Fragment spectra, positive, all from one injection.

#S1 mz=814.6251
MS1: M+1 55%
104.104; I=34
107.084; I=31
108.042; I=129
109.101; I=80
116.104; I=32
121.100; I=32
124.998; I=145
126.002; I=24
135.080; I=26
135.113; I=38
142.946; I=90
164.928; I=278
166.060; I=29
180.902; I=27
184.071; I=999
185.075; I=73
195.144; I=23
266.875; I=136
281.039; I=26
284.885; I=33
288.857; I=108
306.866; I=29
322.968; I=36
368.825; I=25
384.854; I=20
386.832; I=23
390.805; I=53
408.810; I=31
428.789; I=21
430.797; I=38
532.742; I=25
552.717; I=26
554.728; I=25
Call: Lipid: PC 38:2 (C46H88NO8P, [M+H]+). Only the total of carbons and double bonds is known. Elutes at 1034 s. Collision energy 63.
Annotated peaks: m/z 109.101 C8H13+; m/z 124.998 C2H6O4P+; m/z 184.071 C5H15NO4P+

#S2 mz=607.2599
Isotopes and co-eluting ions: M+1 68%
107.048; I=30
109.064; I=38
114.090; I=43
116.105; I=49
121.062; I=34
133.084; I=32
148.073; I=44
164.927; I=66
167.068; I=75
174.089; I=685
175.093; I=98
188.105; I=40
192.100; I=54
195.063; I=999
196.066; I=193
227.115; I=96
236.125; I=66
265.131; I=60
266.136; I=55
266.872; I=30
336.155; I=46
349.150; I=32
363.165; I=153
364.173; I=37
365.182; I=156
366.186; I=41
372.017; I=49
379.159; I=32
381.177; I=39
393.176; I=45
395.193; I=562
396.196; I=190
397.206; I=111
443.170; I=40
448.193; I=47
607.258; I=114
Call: Level 3: related to the [M+H]+ ion of Reserpine, COC(=O)C1C2CC3c4[nH]c5cc(OC)ccc5c4CCN3CC2CC(OC(=O)c2cc(OC)c(OC)c(OC)c2)C1OC, with -H2 (-2.0157 Da). Formula C33H38N2O9, [M+H]+. Likely change: two fewer hydrogens (one more ring or double bond). The link is tentative. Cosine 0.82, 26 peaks. Elutes at 1004 s. Collision energy 46.
Annotated peaks: m/z 167.068 C9H11O3+; m/z 174.089 C11H12NO+; m/z 188.105 C12H14NO+; m/z 192.100 C11H14NO2+; m/z 195.063 C10H11O4+; m/z 227.115 C14H15N2O+; m/z 236.125 C13H18NO3+; m/z 265.131 C17H17N2O+; m/z 266.136 C14H20NO4+; m/z 364.173 C19H26NO6+; m/z 365.182 C22H25N2O3+; m/z 395.193 C23H27N2O4+; m/z 397.206 C20H31NO7+•; m/z 607.258 precursor

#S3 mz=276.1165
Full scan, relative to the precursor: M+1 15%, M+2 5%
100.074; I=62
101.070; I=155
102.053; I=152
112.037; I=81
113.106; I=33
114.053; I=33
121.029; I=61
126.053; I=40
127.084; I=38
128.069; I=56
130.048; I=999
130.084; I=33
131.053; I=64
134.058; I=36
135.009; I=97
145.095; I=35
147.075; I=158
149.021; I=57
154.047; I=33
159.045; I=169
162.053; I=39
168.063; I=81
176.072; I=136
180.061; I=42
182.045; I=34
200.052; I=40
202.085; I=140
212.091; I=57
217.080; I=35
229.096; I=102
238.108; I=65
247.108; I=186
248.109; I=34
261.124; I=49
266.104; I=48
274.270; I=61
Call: Composition C10H18N3O6+; not identified further. Elutes at 860 s. Collision energy 20.
Annotated peaks: m/z 100.074 C5H10NO+ (C5H8N2O5 lost); m/z 101.070 C4H9N2O+ (C6H9NO5 lost); m/z 128.069 C6H10NO2+ (C4H8N2O4 lost); m/z 130.048 C5H8NO3+ (C5H10N2O3 lost); m/z 147.075 C5H11N2O3+ (C5H7NO3 lost); m/z 149.021 C8H5O3+ (C2H13N3O3 lost); m/z 168.063 C8H10NO3+ (C2H8N2O3 lost); m/z 180.061 C4H10N3O5+ (C6H8O lost)

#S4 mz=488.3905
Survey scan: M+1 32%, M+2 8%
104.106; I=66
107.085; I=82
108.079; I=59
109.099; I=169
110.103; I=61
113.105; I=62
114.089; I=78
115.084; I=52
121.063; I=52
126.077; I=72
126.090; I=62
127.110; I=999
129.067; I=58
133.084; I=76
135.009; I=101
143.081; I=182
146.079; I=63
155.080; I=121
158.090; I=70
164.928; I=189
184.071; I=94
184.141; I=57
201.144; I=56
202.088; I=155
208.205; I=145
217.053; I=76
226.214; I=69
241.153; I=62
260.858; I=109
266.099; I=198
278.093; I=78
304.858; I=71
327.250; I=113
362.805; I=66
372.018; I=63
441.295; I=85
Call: Ion formula probably C27H54NO6+. Elutes at 1004 s. Collision energy 37.
Annotated peaks: m/z 107.085 C8H11+; m/z 109.099 C8H13+; m/z 121.063 C8H9O+; m/z 127.110 C8H15O+; m/z 208.205 C14H26N+; m/z 226.214 C14H28NO+; m/z 327.250 C19H35O4+ (C8H19NO2 lost)

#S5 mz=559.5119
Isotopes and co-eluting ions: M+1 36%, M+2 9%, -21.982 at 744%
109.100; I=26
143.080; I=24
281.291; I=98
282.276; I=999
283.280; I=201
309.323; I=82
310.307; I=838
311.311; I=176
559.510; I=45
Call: C34H68N2NaO2+; most likely C34H68N2O2 as [M+Na]+. No structure assigned. This ion alone may not settle the call. Elutes at 1017 s. Collision energy 42.3.
Annotated peaks: m/z 281.291 C18H37N2+; m/z 282.276 C18H36NO+; m/z 309.323 C20H41N2+; m/z 310.307 C20H40NO+; m/z 559.510 precursor

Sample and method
Organism or sample type: Homo sapiens
MS platform: Agilent 6550 QTOF
Method: HILIC positive mode
Material: follicular fluid
Sample metadata: sample source: Follicular fluid; fertility status: Control
Data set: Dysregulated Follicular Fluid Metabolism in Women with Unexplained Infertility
